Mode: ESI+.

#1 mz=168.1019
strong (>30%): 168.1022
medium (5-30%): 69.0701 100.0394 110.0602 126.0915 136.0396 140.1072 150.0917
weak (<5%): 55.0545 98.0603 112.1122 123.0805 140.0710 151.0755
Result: Ion formula C9H14NO2+; adduct and structure open. Estimated probability 1.00. Eluted at 10.2 min.
Fragment ions: m/z 55.0545 C4H7+; m/z 69.0701 C5H9+; m/z 98.0603 C5H8NO+; m/z 100.0394 C4H6NO2+; m/z 110.0602 C6H8NO+; m/z 112.1122 C7H14N+; m/z 123.0805 C8H11O+; m/z 126.0915 C7H12NO+; m/z 140.0710 C7H10NO2+; m/z 140.1072 C8H14NO+; m/z 150.0917 C9H12NO+; m/z 151.0755 C9H11O2+; m/z 168.1022 C9H14NO2+ (precursor)

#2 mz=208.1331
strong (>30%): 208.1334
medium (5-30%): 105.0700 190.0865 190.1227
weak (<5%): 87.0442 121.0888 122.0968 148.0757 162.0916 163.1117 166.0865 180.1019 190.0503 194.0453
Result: Ion formula C12H18NO2+; adduct and structure open. Estimated probability 0.99. Eluted at 10.2 min.
Fragment ions: m/z 87.0442 C4H7O2+; m/z 105.0700 C8H9+; m/z 121.0888 C8H11N+•; m/z 122.0968 C8H12N+; m/z 148.0757 C9H10NO+; m/z 162.0916 C10H12NO+; m/z 163.1117 C11H15O+; m/z 166.0865 C9H12NO2+; m/z 180.1019 C10H14NO2+; m/z 190.1227 C12H16NO+; m/z 208.1334 C12H18NO2+ (precursor)

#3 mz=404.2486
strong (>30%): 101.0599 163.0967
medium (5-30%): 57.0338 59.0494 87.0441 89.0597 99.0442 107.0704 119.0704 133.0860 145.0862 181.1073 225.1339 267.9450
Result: Ion C16H38NO10+, likely [M+NH4]+ of C16H34O10; structure open. Estimated probability 0.97. Eluted at 10.3 min.
Possible structures for C16H34O10 [M+NH4]+ (probability): 14% OCCOCC(COCCOCC(COCCO)OCCO)OCCO; 6% OCCOCCOCC(O)COCCOCC(O)COCCOCCO (in silico); 5% OCCOCC(COCCO)OCCOC(COCCO)COCCO (in silico); 75% other
Fragment ions: m/z 57.0338 C3H5O+; m/z 59.0494 C3H7O+; m/z 87.0441 C4H7O2+; m/z 89.0597 C4H9O2+; m/z 99.0442 C5H7O2+; m/z 101.0599 C5H9O2+; m/z 107.0704 C4H11O3+; m/z 119.0704 C5H11O3+; m/z 133.0860 C6H13O3+; m/z 145.0862 C7H13O3+; m/z 163.0967 C7H15O4+; m/z 181.1073 C7H17O5+; m/z 225.1339 C9H21O6+

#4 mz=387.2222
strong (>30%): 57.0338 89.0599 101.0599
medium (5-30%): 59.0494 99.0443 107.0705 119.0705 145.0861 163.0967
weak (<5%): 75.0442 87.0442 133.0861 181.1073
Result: Ion C16H35O10+, likely [M+H]+ of C16H34O10; structure open. Estimated probability 0.96. Eluted at 10.3 min.
Possible structures for C16H34O10 [M+H]+ (probability): 11% OCCOCCOCC(O)COCCOCC(O)COCCOCCO (in silico); 5% OCCOCC(COCCOCC(COCCO)OCCO)OCCO; 84% other
Fragment ions: m/z 57.0338 C3H5O+; m/z 59.0494 C3H7O+; m/z 89.0599 C4H9O2+; m/z 99.0443 C5H7O2+; m/z 101.0599 C5H9O2+; m/z 107.0705 C4H11O3+; m/z 119.0705 C5H11O3+; m/z 133.0861 C6H13O3+; m/z 145.0861 C7H13O3+; m/z 163.0967 C7H15O4+

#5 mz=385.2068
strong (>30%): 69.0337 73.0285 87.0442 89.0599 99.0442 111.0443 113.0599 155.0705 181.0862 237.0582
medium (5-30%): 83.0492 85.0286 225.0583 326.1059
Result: Ion C16H33O10+, likely [M+H]+ of C16H32O10; structure open. Estimated probability 0.91. Eluted at 10.4 min.
Fragment ions: m/z 69.0337 C4H5O+; m/z 73.0285 C3H5O2+; m/z 83.0492 C5H7O+; m/z 85.0286 C4H5O2+; m/z 87.0442 C4H7O2+; m/z 89.0599 C4H9O2+; m/z 99.0442 C5H7O2+; m/z 111.0443 C6H7O2+; m/z 113.0599 C6H9O2+; m/z 155.0705 C8H11O3+; m/z 181.0862 C10H13O3+

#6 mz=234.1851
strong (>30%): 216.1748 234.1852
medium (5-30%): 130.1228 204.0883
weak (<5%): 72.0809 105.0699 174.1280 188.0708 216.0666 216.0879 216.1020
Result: Ion C15H24NO+, likely [M+H]+ of C15H23NO; structure open. Estimated probability 0.84. Eluted at 10.4 min.
Possible structures for C15H23NO [M+H]+ (probability): 14% CCC=CCCCNCC(O)c1ccccc1; 86% other
Fragment ions: m/z 72.0809 C4H10N+; m/z 130.1228 C7H16NO+; m/z 174.1280 C12H16N+; m/z 216.1748 C15H22N+; m/z 234.1852 C15H24NO+ (precursor)

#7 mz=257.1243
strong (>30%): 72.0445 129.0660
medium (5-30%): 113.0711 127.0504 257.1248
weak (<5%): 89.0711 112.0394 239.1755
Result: Ion formula C10H17N4O4+; adduct and structure open. Estimated probability 0.99. Eluted at 10.5 min.
Fragment ions: m/z 72.0445 C3H6NO+; m/z 113.0711 C5H9N2O+; m/z 127.0504 C5H7N2O2+; m/z 129.0660 C5H9N2O2+; m/z 257.1248 C10H17N4O4+ (precursor)

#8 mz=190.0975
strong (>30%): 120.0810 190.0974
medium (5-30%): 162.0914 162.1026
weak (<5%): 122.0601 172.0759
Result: Ion formula C10H12N3O+; adduct and structure open. Estimated probability 1.00. Eluted at 10.5 min.
Fragment ions: m/z 120.0810 C8H10N+; m/z 162.1026 C9H12N3+; m/z 190.0974 C10H12N3O+ (precursor)

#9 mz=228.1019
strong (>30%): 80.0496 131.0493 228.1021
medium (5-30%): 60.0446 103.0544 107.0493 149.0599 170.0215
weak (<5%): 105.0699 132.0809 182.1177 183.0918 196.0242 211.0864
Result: Ion formula C14H14NO2+; adduct and structure open. Estimated probability 1.00. Eluted at 10.6 min.
Fragment ions: m/z 60.0446 C2H6NO+; m/z 80.0496 C5H6N+; m/z 103.0544 C8H7+; m/z 105.0699 C8H9+; m/z 107.0493 C7H7O+; m/z 131.0493 C9H7O+; m/z 149.0599 C9H9O2+; m/z 228.1021 C14H14NO2+ (precursor)

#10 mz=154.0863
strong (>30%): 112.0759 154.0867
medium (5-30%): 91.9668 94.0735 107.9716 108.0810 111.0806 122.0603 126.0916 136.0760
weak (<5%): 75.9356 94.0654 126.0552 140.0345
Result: Ion formula C8H12NO2+; adduct and structure open. Estimated probability 0.99. Eluted at 10.6 min.
Fragment ions: m/z 94.0654 C6H8N+; m/z 108.0810 C7H10N+; m/z 111.0806 C7H11O+; m/z 112.0759 C6H10NO+; m/z 122.0603 C7H8NO+; m/z 126.0552 C6H8NO2+; m/z 126.0916 C7H12NO+; m/z 136.0760 C8H10NO+; m/z 154.0867 C8H12NO2+ (precursor)

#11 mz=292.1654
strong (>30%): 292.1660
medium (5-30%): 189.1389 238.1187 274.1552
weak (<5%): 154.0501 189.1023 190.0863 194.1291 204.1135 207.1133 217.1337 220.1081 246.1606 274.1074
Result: Ion C15H22N3O3+, likely [M+H]+ of C15H21N3O3; structure open. Estimated probability 0.84. Eluted at 10.7 min.
Fragment ions: m/z 154.0501 C7H8NO3+; m/z 189.1023 C11H13N2O+; m/z 189.1389 C12H17N2+; m/z 190.0863 C11H12NO2+; m/z 194.1291 C10H16N3O+; m/z 204.1135 C11H14N3O+; m/z 207.1133 C11H15N2O2+; m/z 217.1337 C13H17N2O+; m/z 220.1081 C11H14N3O2+; m/z 238.1187 C11H16N3O3+; m/z 246.1606 C14H20N3O+; m/z 274.1552 C15H20N3O2+; m/z 292.1660 C15H22N3O3+ (precursor)

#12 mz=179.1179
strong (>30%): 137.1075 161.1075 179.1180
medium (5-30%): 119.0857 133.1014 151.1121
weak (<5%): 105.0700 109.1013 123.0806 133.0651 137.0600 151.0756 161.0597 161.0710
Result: Ion formula C10H15N2O+; adduct and structure open. Class: Benzene and substituted derivatives. Estimated probability 1.00. Eluted at 10.7 min.
Fragment ions: m/z 119.0857 C9H11+; m/z 137.1075 C8H13N2+; m/z 161.1075 C10H13N2+; m/z 179.1180 C10H15N2O+ (precursor)

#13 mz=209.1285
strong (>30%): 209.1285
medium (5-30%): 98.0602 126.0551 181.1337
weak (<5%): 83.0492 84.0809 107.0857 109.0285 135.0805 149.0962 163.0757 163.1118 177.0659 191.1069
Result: Ion formula C11H17N2O2+; adduct and structure open. Estimated probability 0.93. Eluted at 10.7 min.
Fragment ions: m/z 83.0492 C5H7O+; m/z 84.0809 C5H10N+; m/z 98.0602 C5H8NO+; m/z 107.0857 C8H11+; m/z 109.0285 C6H5O2+; m/z 126.0551 C6H8NO2+; m/z 135.0805 C9H11O+; m/z 149.0962 C10H13O+; m/z 163.0757 C10H11O2+; m/z 181.1337 C10H17N2O+; m/z 209.1285 C11H17N2O2+ (precursor)

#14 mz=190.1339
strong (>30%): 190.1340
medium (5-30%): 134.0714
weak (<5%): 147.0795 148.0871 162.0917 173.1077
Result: Ion formula C11H16N3+; adduct and structure open. Estimated probability 0.99. Eluted at 10.7 min.
Fragment ions: m/z 134.0714 C7H8N3+; m/z 148.0871 C8H10N3+; m/z 173.1077 C11H13N2+; m/z 190.1340 C11H16N3+ (precursor)

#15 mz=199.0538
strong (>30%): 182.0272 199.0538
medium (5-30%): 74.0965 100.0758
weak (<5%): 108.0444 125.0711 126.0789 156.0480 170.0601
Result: Formula only (level 4): C8H10N2O2S, [M+H]+. Eluted at 10.9 min.
Fragment ions: m/z 100.0758 C5H10NO+; m/z 125.0711 C6H9N2O+; m/z 156.0480 C7H10NOS+; m/z 182.0272 C8H8NO2S+; m/z 199.0538 C8H11N2O2S+ (precursor)

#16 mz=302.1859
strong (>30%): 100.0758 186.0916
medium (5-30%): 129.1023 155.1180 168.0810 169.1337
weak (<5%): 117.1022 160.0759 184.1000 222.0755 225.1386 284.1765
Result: Ion C17H24N3O2+, likely [M+H]+ of C17H23N3O2; structure open. Estimated probability 0.83. Eluted at 10.9 min.
Fragment ions: m/z 100.0758 C5H10NO+; m/z 129.1023 C6H13N2O+; m/z 155.1180 C8H15N2O+; m/z 168.0810 C12H10N+; m/z 169.1337 C9H17N2O+; m/z 186.0916 C12H12NO+

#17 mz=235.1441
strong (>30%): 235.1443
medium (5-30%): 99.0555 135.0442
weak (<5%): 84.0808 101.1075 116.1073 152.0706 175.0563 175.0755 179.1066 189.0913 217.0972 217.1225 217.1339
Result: Ion C13H19N2O2+, likely [M+H]+ of C13H18N2O2; structure open. Estimated probability 0.84. Eluted at 10.9 min.
Fragment ions: m/z 84.0808 C5H10N+; m/z 99.0555 C4H7N2O+; m/z 101.1075 C5H13N2+; m/z 116.1073 C6H14NO+; m/z 135.0442 C8H7O2+; m/z 152.0706 C8H10NO2+; m/z 175.0755 C11H11O2+; m/z 179.1066 C11H15O2+; m/z 189.0913 C12H13O2+; m/z 217.1339 C13H17N2O+; m/z 235.1443 C13H19N2O2+ (precursor)

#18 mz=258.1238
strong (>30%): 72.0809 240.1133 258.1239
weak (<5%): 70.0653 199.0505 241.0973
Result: Ion C14H16N3O2+, likely [M+H]+ of C14H15N3O2; structure open. Estimated probability 0.93. Eluted at 11.0 min.
Fragment ions: m/z 70.0653 C4H8N+; m/z 72.0809 C4H10N+; m/z 199.0505 C11H7N2O2+; m/z 240.1133 C14H14N3O+; m/z 241.0973 C14H13N2O2+; m/z 258.1239 C14H16N3O2+ (precursor)

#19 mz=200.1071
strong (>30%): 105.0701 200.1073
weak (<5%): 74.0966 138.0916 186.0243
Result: Ion formula C13H14NO+; adduct and structure open. Estimated probability 0.99. Eluted at 11.0 min.
Fragment ions: m/z 105.0701 C8H9+; m/z 200.1073 C13H14NO+ (precursor)

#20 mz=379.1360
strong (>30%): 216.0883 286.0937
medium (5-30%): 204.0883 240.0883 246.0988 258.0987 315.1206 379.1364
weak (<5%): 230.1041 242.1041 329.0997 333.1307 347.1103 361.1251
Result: Ion C15H19N6O6+, likely [M+H]+ of C15H18N6O6; structure open. Estimated probability 0.91. Eluted at 11.0 min.
Possible structures for C15H18N6O6 [M+H]+ (probability): 22% COC(=O)NC(C(=O)O)C(O)Cc1c(C)nc2n(C)c3nc[nH]c3c(=O)n12 (in silico); 78% other
Fragment ions: m/z 204.0883 C9H10N5O+; m/z 216.0883 C10H10N5O+; m/z 230.1041 C11H12N5O+; m/z 240.0883 C12H10N5O+; m/z 246.0988 C11H12N5O2+; m/z 286.0937 C13H12N5O3+; m/z 315.1206 C14H15N6O3+; m/z 347.1103 C14H15N6O5+; m/z 379.1364 C15H19N6O6+ (precursor)

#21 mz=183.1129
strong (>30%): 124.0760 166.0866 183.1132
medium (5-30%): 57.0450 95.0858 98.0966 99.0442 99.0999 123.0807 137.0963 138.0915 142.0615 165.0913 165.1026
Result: Ion C9H15N2O2+, likely [M+H]+ of C9H14N2O2; structure open. Estimated probability 0.79. Eluted at 11.0 min.
Fragment ions: m/z 57.0450 C2H5N2+; m/z 95.0858 C7H11+; m/z 98.0966 C6H12N+; m/z 99.0442 C5H7O2+; m/z 123.0807 C8H11O+; m/z 124.0760 C7H10NO+; m/z 138.0915 C8H12NO+; m/z 165.1026 C9H13N2O+; m/z 166.0866 C9H12NO2+; m/z 183.1132 C9H15N2O2+ (precursor)

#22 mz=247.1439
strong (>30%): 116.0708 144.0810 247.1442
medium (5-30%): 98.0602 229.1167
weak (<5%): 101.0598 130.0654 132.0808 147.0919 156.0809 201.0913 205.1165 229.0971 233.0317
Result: Ion formula C14H19N2O2+; adduct and structure open. Estimated probability 0.99. Eluted at 11.1 min.
Fragment ions: m/z 98.0602 C5H8NO+; m/z 116.0708 C5H10NO2+; m/z 132.0808 C9H10N+; m/z 144.0810 C10H10N+; m/z 147.0919 C9H11N2+; m/z 247.1442 C14H19N2O2+ (precursor)

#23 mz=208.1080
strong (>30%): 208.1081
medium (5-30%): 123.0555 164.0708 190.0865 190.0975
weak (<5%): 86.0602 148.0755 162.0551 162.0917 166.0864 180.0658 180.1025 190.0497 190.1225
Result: Ion C10H14N3O2+, likely [M+H]+ of C10H13N3O2; structure open. Estimated probability 0.72. Eluted at 11.2 min.
Fragment ions: m/z 86.0602 C4H8NO+; m/z 123.0555 C6H7N2O+; m/z 162.0551 C9H8NO2+; m/z 164.0708 C9H10NO2+; m/z 166.0864 C9H12NO2+; m/z 190.0975 C10H12N3O+; m/z 208.1081 C10H14N3O2+ (precursor)

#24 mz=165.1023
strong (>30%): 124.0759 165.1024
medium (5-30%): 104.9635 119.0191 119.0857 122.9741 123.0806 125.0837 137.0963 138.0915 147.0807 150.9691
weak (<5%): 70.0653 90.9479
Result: Ion formula C9H13N2O+; adduct and structure open. Estimated probability 0.99. Eluted at 11.2 min.
Fragment ions: m/z 70.0653 C4H8N+; m/z 123.0806 C8H11O+; m/z 124.0759 C7H10NO+; m/z 138.0915 C8H12NO+; m/z 165.1024 C9H13N2O+ (precursor)

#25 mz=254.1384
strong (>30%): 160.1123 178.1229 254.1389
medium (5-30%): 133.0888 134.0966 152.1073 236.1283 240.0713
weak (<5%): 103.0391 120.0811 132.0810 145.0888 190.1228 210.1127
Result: Ion C13H20NO4+, likely [M+H]+ of C13H19NO4; structure open. Class: Benzene and substituted derivatives. Estimated probability 0.99. Eluted at 11.3 min.
Possible structures for C13H19NO4 [M+H]+ (probability): 12% Cc1cccc(N(CCO)CCOCC(=O)O)c1 (in silico); 88% other
Fragment ions: m/z 103.0391 C4H7O3+; m/z 132.0810 C9H10N+; m/z 133.0888 C9H11N+•; m/z 134.0966 C9H12N+; m/z 152.1073 C9H14NO+; m/z 160.1123 C11H14N+; m/z 178.1229 C11H16NO+; m/z 210.1127 C11H16NO3+; m/z 236.1283 C13H18NO3+; m/z 254.1389 C13H20NO4+ (precursor)

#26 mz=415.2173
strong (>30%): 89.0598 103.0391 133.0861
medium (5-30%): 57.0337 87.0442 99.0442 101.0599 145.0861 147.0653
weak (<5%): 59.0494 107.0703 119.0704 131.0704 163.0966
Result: Ion C17H35O11+, likely [M+H]+ of C17H34O11; structure open. Estimated probability 0.99. Eluted at 11.3 min.
Fragment ions: m/z 57.0337 C3H5O+; m/z 59.0494 C3H7O+; m/z 87.0442 C4H7O2+; m/z 89.0598 C4H9O2+; m/z 99.0442 C5H7O2+; m/z 101.0599 C5H9O2+; m/z 103.0391 C4H7O3+; m/z 107.0703 C4H11O3+; m/z 119.0704 C5H11O3+; m/z 133.0861 C6H13O3+; m/z 145.0861 C7H13O3+; m/z 147.0653 C6H11O4+; m/z 163.0966 C7H15O4+

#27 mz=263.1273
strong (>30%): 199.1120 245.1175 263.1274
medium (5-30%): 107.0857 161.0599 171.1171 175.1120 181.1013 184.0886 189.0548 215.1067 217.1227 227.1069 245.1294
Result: Ion formula C15H19O4+; adduct and structure open. Estimated probability 1.00. Eluted at 11.3 min.
Fragment ions: m/z 107.0857 C8H11+; m/z 161.0599 C10H9O2+; m/z 171.1171 C13H15+; m/z 175.1120 C12H15O+; m/z 181.1013 C14H13+; m/z 184.0886 C13H12O+•; m/z 189.0548 C11H9O3+; m/z 199.1120 C14H15O+; m/z 215.1067 C14H15O2+; m/z 217.1227 C14H17O2+; m/z 227.1069 C15H15O2+; m/z 245.1175 C15H17O3+; m/z 263.1274 C15H19O4+ (precursor)

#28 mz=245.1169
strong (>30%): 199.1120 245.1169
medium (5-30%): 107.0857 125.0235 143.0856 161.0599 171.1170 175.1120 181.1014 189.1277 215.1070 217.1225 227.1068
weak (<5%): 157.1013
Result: Ion formula C15H17O3+; adduct and structure open. Class: Prenol lipids. Estimated probability 1.00. Co-elutes with scan 27, which gives this ion as a fragment: possibly formed in the source. Eluted at 11.3 min.
Fragment ions: m/z 107.0857 C8H11+; m/z 125.0235 C6H5O3+; m/z 143.0856 C11H11+; m/z 157.1013 C12H13+; m/z 161.0599 C10H9O2+; m/z 171.1170 C13H15+; m/z 175.1120 C12H15O+; m/z 181.1014 C14H13+; m/z 189.1277 C13H17O+; m/z 199.1120 C14H15O+; m/z 215.1070 C14H15O2+; m/z 217.1225 C14H17O2+; m/z 227.1068 C15H15O2+; m/z 245.1169 C15H17O3+ (precursor)

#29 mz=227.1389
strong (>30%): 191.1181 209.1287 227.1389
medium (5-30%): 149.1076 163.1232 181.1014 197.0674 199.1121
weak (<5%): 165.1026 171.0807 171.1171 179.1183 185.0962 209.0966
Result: Ion C11H19N2O3+, likely [M+H]+ of C11H18N2O3; structure open. Estimated probability 0.93. Eluted at 11.4 min.
Possible structures for C11H18N2O3 [M+H]+ (probability): 12% Cc1nc(C)c(CC(O)C(O)CO)nc1C (in silico); 88% other
Fragment ions: m/z 149.1076 C9H13N2+; m/z 163.1232 C10H15N2+; m/z 165.1026 C9H13N2O+; m/z 179.1183 C10H15N2O+; m/z 191.1181 C11H15N2O+; m/z 209.1287 C11H17N2O2+; m/z 227.1389 C11H19N2O3+ (precursor)

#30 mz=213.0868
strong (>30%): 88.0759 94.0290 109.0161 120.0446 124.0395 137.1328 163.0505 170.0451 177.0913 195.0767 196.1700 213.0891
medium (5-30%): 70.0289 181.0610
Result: Ion C9H13N2O4+, likely [M+H]+ of C9H12N2O4; structure open. Estimated probability 0.95. Eluted at 11.4 min.
Possible structures for C9H12N2O4 [M+H]+ (probability): 16% CON=C(C(=O)NCCO)c1ccco1 (in silico); 84% other
Fragment ions: m/z 70.0289 C3H4NO+; m/z 88.0759 C4H10NO+; m/z 94.0290 C5H4NO+; m/z 109.0161 C5H3NO2+•; m/z 120.0446 C7H6NO+; m/z 124.0395 C6H6NO2+; m/z 163.0505 C8H7N2O2+; m/z 170.0451 C7H8NO4+; m/z 181.0610 C8H9N2O3+; m/z 195.0767 C9H11N2O3+; m/z 213.0891 C9H13N2O4+ (precursor)

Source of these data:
Acquired on: Q Exactive HF
Preparation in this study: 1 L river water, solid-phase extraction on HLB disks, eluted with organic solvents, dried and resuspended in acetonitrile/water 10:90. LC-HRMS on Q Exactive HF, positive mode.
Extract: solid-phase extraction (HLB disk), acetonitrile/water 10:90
Method: LC-HRMS Q Exactive HF, positive mode
Setting: river, Luxembourg monitoring
Material: river surface water
Project: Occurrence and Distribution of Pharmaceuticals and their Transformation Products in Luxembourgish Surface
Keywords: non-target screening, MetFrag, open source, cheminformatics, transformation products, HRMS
